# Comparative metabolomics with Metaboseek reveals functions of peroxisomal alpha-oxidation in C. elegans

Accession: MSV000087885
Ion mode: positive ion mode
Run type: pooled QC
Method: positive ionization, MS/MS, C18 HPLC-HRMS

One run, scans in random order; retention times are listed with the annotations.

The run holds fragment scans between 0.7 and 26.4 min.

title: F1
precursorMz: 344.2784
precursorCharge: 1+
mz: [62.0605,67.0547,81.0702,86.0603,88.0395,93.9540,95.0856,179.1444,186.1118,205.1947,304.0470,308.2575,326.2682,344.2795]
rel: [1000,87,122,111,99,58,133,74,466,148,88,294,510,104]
The ion is C19H38NO4+. Confidence 1.00. RT 12.80 min.
Annotated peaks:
- m/z 62.0605 C2H8NO+
- m/z 67.0547 C5H7+
- m/z 81.0702 C6H9+
- m/z 86.0603 C4H8NO+
- m/z 88.0395 C3H6NO2+
- m/z 95.0856 C7H11+
- m/z 186.1118 C9H16NO3+
- m/z 308.2575 C19H34NO2+ loss of 2 H2O
- m/z 326.2682 C19H36NO3+ loss of H2O
- m/z 344.2795 precursor

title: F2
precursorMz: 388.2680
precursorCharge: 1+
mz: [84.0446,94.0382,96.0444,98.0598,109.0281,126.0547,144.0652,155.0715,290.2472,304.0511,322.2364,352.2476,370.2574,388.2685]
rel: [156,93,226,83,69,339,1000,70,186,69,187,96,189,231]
Ion formula probably C20H38NO6+. Confidence 0.53. RT 12.89 min.
Annotated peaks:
- m/z 84.0446 C4H6NO+
- m/z 96.0444 C5H6NO+
- m/z 98.0598 C5H8NO+
- m/z 109.0281 C6H5O2+
- m/z 126.0547 C6H8NO2+
- m/z 144.0652 C6H10NO3+
- m/z 290.2472 C19H32NO+ loss of CH6O5
- m/z 322.2364 C19H32NO3+ loss of CH6O3
- m/z 352.2476 C20H34NO4+ loss of 2 H2O
- m/z 370.2574 C20H36NO5+ loss of H2O
- m/z 388.2685 precursor

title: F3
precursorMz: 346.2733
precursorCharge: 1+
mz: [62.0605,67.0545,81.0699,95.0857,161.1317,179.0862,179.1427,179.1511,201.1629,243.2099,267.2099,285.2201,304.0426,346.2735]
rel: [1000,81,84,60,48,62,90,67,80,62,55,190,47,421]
NAE 20:5, C22H35NO2, [M+H]+; N-acylethanolamine by its class-specific fragments. RT 13.96 min.
Annotated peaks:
- m/z 62.0605 C2H8NO+
- m/z 67.0545 C5H7+
- m/z 81.0699 C6H9+
- m/z 95.0857 C7H11+
- m/z 161.1317 C12H17+
- m/z 179.1427 C12H19O+
- m/z 201.1629 C15H21+
- m/z 243.2099 C18H27+
- m/z 267.2099 C20H27+ loss of C2H9NO2
- m/z 285.2201 C20H29O+ loss of C2H7NO
- m/z 346.2735 precursor

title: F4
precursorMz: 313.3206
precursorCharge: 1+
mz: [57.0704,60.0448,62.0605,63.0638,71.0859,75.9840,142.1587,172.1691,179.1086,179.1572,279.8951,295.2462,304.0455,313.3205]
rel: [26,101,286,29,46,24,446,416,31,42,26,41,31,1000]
Likely formula C19H40N2O ([M+H]+, ion C19H41N2O+). Confidence 0.93. RT 13.85 min.
Annotated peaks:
- m/z 57.0704 C4H9+
- m/z 60.0448 C2H6NO+
- m/z 62.0605 C2H8NO+
- m/z 71.0859 C5H11+
- m/z 142.1587 C9H20N+
- m/z 172.1691 C10H22NO+
- m/z 313.3205 precursor
Ranked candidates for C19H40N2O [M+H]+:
- CCCCCCCCNCCC(=O)NCCCCCCCC (in silico): 16%
- something else: 84%

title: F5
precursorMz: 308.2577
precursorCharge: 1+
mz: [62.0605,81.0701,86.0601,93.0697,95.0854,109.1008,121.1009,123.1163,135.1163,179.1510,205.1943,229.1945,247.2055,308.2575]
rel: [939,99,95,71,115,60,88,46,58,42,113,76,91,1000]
[M+H]+ of NAE 17:3, C19H33NO2 (rule-based lipid annotation). RT 13.60 min.
Annotated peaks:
- m/z 62.0605 C2H8NO+
- m/z 81.0701 C6H9+
- m/z 86.0601 C4H8NO+
- m/z 93.0697 C7H9+
- m/z 95.0854 C7H11+
- m/z 109.1008 C8H13+
- m/z 121.1009 C9H13+
- m/z 123.1163 C9H15+
- m/z 135.1163 C10H15+
- m/z 205.1943 C15H25+
- m/z 229.1945 C17H25+ loss of C2H9NO2
- m/z 247.2055 C17H27O+ loss of C2H7NO
- m/z 308.2575 precursor

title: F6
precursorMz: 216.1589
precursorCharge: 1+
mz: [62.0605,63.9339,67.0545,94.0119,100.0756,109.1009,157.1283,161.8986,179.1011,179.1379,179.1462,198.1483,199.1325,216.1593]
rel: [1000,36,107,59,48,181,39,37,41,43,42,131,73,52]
Likely formula C11H21NO3 ([M+H]+, ion C11H22NO3+). Likely class: Organonitrogen compounds. Confidence 0.95. RT 13.83 min.
Annotated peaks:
- m/z 62.0605 C2H8NO+
- m/z 67.0545 C5H7+
- m/z 100.0756 C5H10NO+
- m/z 109.1009 C8H13+
- m/z 198.1483 C11H20NO2+ loss of H2O
- m/z 199.1325 C11H19O3+ loss of NH3
- m/z 216.1593 precursor
Ranked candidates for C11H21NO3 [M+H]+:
- O=CCCCCCCCC(=O)NCCO (in silico): 11%
- CC(=O)CCCCCCC(=O)NCCO (in silico): 7%
- something else: 82%

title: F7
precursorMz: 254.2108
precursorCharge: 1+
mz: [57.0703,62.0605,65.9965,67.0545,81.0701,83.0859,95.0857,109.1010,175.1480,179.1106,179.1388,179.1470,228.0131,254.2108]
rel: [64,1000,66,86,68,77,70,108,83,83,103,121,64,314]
N-acylethanolamine; NAE 13:2; C15H27NO2; [M+H]+. RT 13.58 min.
Annotated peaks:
- m/z 57.0703 C4H9+
- m/z 62.0605 C2H8NO+
- m/z 65.9965 C3NO+
- m/z 67.0545 C5H7+
- m/z 81.0701 C6H9+
- m/z 83.0859 C6H11+
- m/z 95.0857 C7H11+
- m/z 109.1010 C8H13+
- m/z 175.1480 C13H19+ loss of C2H9NO2
- m/z 254.2108 precursor

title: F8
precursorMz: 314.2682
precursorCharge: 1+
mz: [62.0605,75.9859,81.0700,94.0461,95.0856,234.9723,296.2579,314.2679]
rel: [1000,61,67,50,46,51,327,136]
Likely formula C18H35NO3 ([M+H]+, ion C18H36NO3+). Likely class: Organonitrogen compounds. Confidence 0.98. RT 13.06 min.
Annotated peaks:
- m/z 62.0605 C2H8NO+
- m/z 81.0700 C6H9+
- m/z 95.0856 C7H11+
- m/z 296.2579 C18H34NO2+ loss of H2O
- m/z 314.2679 precursor

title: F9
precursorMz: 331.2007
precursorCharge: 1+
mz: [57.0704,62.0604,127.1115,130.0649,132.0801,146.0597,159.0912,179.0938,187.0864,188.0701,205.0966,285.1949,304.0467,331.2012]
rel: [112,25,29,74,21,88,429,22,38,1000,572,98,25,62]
Neutral formula C19H26N2O3 ([M+H]+); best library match Trp-C8:0, SMILES CCCCCCCC(=O)NC(Cc1c[nH]c2ccccc12)C(=O)O. RT 12.99 min.
Annotated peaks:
- m/z 127.1115 C8H15O+ (piece *C(=O)CCCCCCC)
- m/z 130.0649 C9H8N+ indolylmethyl (quinolinium)
- m/z 132.0801 C9H10N+ (piece *Cc1c[nH]c2ccccc12)
- m/z 146.0597 C9H8NO+
- m/z 159.0912 C10H11N2+ tryptophan immonium
- m/z 187.0864 C11H11N2O+
- m/z 188.0701 C11H10NO2+ (piece *C(Cc1c[nH]c2ccccc12)C(=O)O)
- m/z 205.0966 C11H13N2O2+ (piece *NC(Cc1c[nH]c2ccccc12)C(=O)O)
- m/z 285.1949 C18H25N2O+ loss of CH2O2
- m/z 331.2012 precursor

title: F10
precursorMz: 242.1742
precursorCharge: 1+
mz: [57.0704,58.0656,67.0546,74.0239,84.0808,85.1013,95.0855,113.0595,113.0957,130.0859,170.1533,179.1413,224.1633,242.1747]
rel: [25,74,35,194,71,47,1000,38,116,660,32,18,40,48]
Likely formula C13H23NO3 ([M+H]+, ion C13H24NO3+). Likely class: Carboxylic acids and derivatives. Confidence 0.86. RT 12.75 min.
Annotated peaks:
- m/z 58.0656 C3H8N+
- m/z 74.0239 C2H4NO2+
- m/z 84.0808 C5H10N+
- m/z 85.1013 C6H13+
- m/z 95.0855 C7H11+
- m/z 113.0957 C7H13O+
- m/z 130.0859 C6H12NO2+
- m/z 242.1747 precursor

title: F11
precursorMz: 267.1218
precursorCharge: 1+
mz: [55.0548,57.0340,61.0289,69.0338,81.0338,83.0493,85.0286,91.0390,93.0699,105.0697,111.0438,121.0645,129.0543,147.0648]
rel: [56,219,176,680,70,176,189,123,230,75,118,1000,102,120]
The ion is C14H19O5+. Confidence 1.00. RT 12.60 min.
Annotated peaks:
- m/z 55.0548 C4H7+
- m/z 57.0340 C3H5O+
- m/z 61.0289 C2H5O2+
- m/z 69.0338 C4H5O+
- m/z 81.0338 C5H5O+
- m/z 83.0493 C5H7O+
- m/z 85.0286 C4H5O2+
- m/z 91.0390 C3H7O3+
- m/z 93.0699 C7H9+
- m/z 105.0697 C8H9+
- m/z 111.0438 C6H7O2+
- m/z 121.0645 C8H9O+
- m/z 129.0543 C6H9O3+
- m/z 147.0648 C6H11O4+
Ranked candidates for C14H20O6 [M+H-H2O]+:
- Cc1ccc(C2OC(CO)C(O)C(C(O)CO)O2)cc1: 6%
- Cc1ccc(C2OCC(O)C(C(O)C(O)CO)O2)cc1: 6%
- something else: 88%

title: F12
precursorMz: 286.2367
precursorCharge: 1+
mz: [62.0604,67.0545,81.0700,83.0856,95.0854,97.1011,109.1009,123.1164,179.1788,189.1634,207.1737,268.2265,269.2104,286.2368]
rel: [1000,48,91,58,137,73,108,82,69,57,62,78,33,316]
Likely formula C16H31NO3 ([M+H]+, ion C16H32NO3+). Likely class: Organonitrogen compounds. Confidence 0.96. RT 12.68 min.
Annotated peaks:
- m/z 62.0604 C2H8NO+
- m/z 67.0545 C5H7+
- m/z 81.0700 C6H9+
- m/z 83.0856 C6H11+
- m/z 95.0854 C7H11+
- m/z 97.1011 C7H13+
- m/z 109.1009 C8H13+
- m/z 123.1164 C9H15+
- m/z 179.1788 C13H23+
- m/z 189.1634 C14H21+ loss of C2H11NO3
- m/z 207.1737 C14H23O+ loss of C2H9NO2
- m/z 268.2265 C16H30NO2+ loss of H2O
- m/z 286.2368 precursor

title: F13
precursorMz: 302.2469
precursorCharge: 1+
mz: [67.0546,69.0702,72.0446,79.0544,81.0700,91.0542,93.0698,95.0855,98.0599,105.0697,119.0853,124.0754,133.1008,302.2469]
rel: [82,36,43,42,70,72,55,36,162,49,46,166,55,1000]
The ion is C20H32NO+. Confidence 0.98. RT 13.13 min.
Annotated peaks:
- m/z 67.0546 C5H7+
- m/z 69.0702 C5H9+
- m/z 72.0446 C3H6NO+
- m/z 79.0544 C6H7+
- m/z 81.0700 C6H9+
- m/z 91.0542 C7H7+
- m/z 93.0698 C7H9+
- m/z 95.0855 C7H11+
- m/z 98.0599 C5H8NO+
- m/z 105.0697 C8H9+
- m/z 119.0853 C9H11+
- m/z 124.0754 C7H10NO+
- m/z 133.1008 C10H13+
- m/z 302.2469 precursor

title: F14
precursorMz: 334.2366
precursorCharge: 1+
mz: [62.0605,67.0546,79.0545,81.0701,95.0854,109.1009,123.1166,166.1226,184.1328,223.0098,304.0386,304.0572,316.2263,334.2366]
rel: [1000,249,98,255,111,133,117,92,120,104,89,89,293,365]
The ion is C20H32NO3+. Confidence 0.97. RT 13.34 min.
Annotated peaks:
- m/z 62.0605 C2H8NO+
- m/z 67.0546 C5H7+
- m/z 79.0545 C6H7+
- m/z 81.0701 C6H9+
- m/z 95.0854 C7H11+
- m/z 109.1009 C8H13+
- m/z 123.1166 C9H15+
- m/z 166.1226 C10H16NO+
- m/z 184.1328 C10H18NO2+
- m/z 316.2263 C20H30NO2+ loss of H2O
- m/z 334.2366 precursor

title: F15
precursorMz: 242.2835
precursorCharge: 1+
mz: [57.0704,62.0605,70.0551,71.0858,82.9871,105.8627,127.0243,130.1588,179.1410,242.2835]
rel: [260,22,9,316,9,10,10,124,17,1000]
The ion is C16H36N+. Likely class: Organonitrogen compounds. Confidence 1.00. RT 13.39 min.
Annotated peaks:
- m/z 57.0704 C4H9+
- m/z 71.0858 C5H11+
- m/z 130.1588 C8H20N+
- m/z 242.2835 precursor

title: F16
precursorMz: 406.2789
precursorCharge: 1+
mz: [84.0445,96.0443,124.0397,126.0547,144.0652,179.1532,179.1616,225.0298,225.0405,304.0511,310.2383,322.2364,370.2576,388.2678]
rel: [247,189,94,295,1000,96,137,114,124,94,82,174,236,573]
Likely formula C20H39NO7 ([M+H]+, ion C20H40NO7+). Confidence 0.94. RT 13.02 min.
Annotated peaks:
- m/z 84.0445 C4H6NO+
- m/z 96.0443 C5H6NO+
- m/z 124.0397 C6H6NO2+
- m/z 126.0547 C6H8NO2+
- m/z 144.0652 C6H10NO3+
- m/z 322.2364 C19H32NO3+ loss of CH8O4
- m/z 370.2576 C20H36NO5+ loss of 2 H2O
- m/z 388.2678 C20H38NO6+ loss of H2O
Ranked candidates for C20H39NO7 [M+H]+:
- CCCCCCCCCCCC(O)CC(=O)NC(C=O)C(O)C(O)C(O)CO: 15%
- CCCCCCCCCCCC(O)CC(=O)NC1C(O)OC(CO)C(O)C1O (in silico): 6%
- CCCCCCCCCCCCC(O)C(=O)NC(C=O)C(O)C(O)C(O)CO: 4%
- something else: 75%

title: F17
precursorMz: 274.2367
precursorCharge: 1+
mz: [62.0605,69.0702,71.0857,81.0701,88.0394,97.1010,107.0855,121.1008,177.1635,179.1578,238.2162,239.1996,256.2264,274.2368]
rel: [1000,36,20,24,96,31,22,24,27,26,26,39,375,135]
Likely formula C15H31NO3 ([M+H]+, ion C15H32NO3+). Likely class: Organonitrogen compounds. Confidence 0.96. RT 13.15 min.
Annotated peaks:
- m/z 62.0605 C2H8NO+
- m/z 88.0394 C3H6NO2+
- m/z 256.2264 C15H30NO2+ loss of H2O
- m/z 274.2368 precursor
Ranked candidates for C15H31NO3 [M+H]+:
- CCCCCCCCCCC(O)CC(=O)NCCO (in silico): 9%
- O=C(CCCCCCCCCCCCO)NCCO (in silico): 9%
- something else: 82%

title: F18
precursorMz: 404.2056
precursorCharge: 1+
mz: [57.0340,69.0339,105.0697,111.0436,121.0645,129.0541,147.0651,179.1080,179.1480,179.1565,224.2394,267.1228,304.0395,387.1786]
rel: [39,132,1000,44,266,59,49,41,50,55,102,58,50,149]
Likely formula C22H26O6 ([M+NH4]+, ion C22H30NO6+). Confidence 0.92. RT 12.58 min.
Annotated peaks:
- m/z 69.0339 C4H5O+
- m/z 105.0697 C8H9+
- m/z 111.0436 C6H7O2+
- m/z 121.0645 C8H9O+
- m/z 129.0541 C6H9O3+
- m/z 147.0651 C6H11O4+
- m/z 267.1228 C14H19O5+
- m/z 387.1786 C22H27O6+ loss of NH3
Ranked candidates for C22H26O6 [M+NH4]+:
- Cc1ccc(C2OC3COC(c4ccc(C)cc4)OC3C(C(O)CO)O2)cc1: 47%
- Cc1ccc(C2OCC(C(O)C(O)C3COC(c4ccc(C)cc4)O3)O2)cc1: 9%
- Cc1ccccc1C1OC2COC(c3ccccc3C)OC2C(C(O)CO)O1: 4%
- Cc1ccc(C2OCC(C3OC(c4ccc(C)cc4)OC3C(O)CO)O2)cc1: 3%
- something else: 37%

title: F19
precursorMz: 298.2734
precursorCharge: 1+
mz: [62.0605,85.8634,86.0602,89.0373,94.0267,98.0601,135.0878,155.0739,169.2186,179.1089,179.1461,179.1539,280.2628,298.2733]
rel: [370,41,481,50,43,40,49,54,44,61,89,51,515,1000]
Level 3: NAE 16:1 | C18H35NO2 | [M+H]+. RT 13.44 min.
Annotated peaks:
- m/z 62.0605 C2H8NO+
- m/z 86.0602 C4H8NO+
- m/z 98.0601 C5H8NO+
- m/z 280.2628 C18H34NO+ loss of H2O
- m/z 298.2733 precursor

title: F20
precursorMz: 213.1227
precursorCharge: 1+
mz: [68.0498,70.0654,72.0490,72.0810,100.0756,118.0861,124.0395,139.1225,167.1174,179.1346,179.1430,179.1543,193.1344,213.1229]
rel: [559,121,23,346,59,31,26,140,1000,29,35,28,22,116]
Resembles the [M+H]+ spectrum of Pyroglutamylvaline (CC(C)C(NC(=O)C1CCC(=O)N1)C(=O)O, m/z 229.1183); the precursor differs by -O. Formula C10H16N2O3, [M+H]+. Suggests one oxygen fewer (a deoxy form). The scaffold is a hypothesis. RT 12.90 min.
Annotated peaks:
- m/z 68.0498 C4H6N+
- m/z 70.0654 C4H8N+
- m/z 72.0810 C4H10N+
- m/z 100.0756 C5H10NO+
- m/z 118.0861 C5H12NO2+ loss of C5H5NO
- m/z 139.1225 C8H15N2+ loss of C2H2O3
- m/z 167.1174 C9H15N2O+ loss of CH2O2
- m/z 213.1229 precursor

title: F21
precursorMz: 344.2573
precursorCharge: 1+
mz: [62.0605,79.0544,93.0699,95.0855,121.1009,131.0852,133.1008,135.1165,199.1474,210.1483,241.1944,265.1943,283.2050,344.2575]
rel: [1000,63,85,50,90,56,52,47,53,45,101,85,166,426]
NAE 20:6, C22H33NO2, [M+H]+; N-acylethanolamine by its class-specific fragments. RT 13.03 min.
Annotated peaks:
- m/z 62.0605 C2H8NO+
- m/z 79.0544 C6H7+
- m/z 93.0699 C7H9+
- m/z 95.0855 C7H11+
- m/z 121.1009 C9H13+
- m/z 131.0852 C10H11+
- m/z 133.1008 C10H13+
- m/z 135.1165 C10H15+
- m/z 199.1474 C15H19+
- m/z 210.1483 C12H20NO2+
- m/z 241.1944 C18H25+
- m/z 265.1943 C20H25+ loss of C2H9NO2
- m/z 283.2050 C20H27O+ loss of C2H7NO
- m/z 344.2575 precursor

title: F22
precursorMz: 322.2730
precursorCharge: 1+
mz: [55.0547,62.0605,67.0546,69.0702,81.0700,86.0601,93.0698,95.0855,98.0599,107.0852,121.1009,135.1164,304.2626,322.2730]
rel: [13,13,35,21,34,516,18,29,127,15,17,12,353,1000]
The ion is C20H36NO2+. Confidence 1.00. RT 13.15 min.
Annotated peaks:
- m/z 67.0546 C5H7+
- m/z 81.0700 C6H9+
- m/z 86.0601 C4H8NO+
- m/z 95.0855 C7H11+
- m/z 98.0599 C5H8NO+
- m/z 304.2626 C20H34NO+ loss of H2O
- m/z 322.2730 precursor

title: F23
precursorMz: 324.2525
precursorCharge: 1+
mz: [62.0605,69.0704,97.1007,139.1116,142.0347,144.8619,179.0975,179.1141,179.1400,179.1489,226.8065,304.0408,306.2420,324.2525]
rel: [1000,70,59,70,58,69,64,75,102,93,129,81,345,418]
The ion is C19H34NO3+. Confidence 0.97. RT 13.54 min.
Annotated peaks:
- m/z 62.0605 C2H8NO+
- m/z 69.0704 C5H9+
- m/z 97.1007 C7H13+
- m/z 139.1116 C9H15O+
- m/z 306.2420 C19H32NO2+ loss of H2O
- m/z 324.2525 precursor

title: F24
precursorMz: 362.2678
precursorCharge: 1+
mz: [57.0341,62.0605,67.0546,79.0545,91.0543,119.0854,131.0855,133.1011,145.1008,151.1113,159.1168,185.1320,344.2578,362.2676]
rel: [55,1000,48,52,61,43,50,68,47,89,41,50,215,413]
The ion is C22H36NO3+. Confidence 1.00. RT 13.87 min.
Annotated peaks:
- m/z 57.0341 C3H5O+
- m/z 62.0605 C2H8NO+
- m/z 67.0546 C5H7+
- m/z 79.0545 C6H7+
- m/z 91.0543 C7H7+
- m/z 119.0854 C9H11+
- m/z 131.0855 C10H11+
- m/z 133.1011 C10H13+
- m/z 145.1008 C11H13+
- m/z 151.1113 C10H15O+
- m/z 159.1168 C12H15+
- m/z 185.1320 C14H17+
- m/z 344.2578 C22H34NO2+ loss of H2O
- m/z 362.2676 precursor
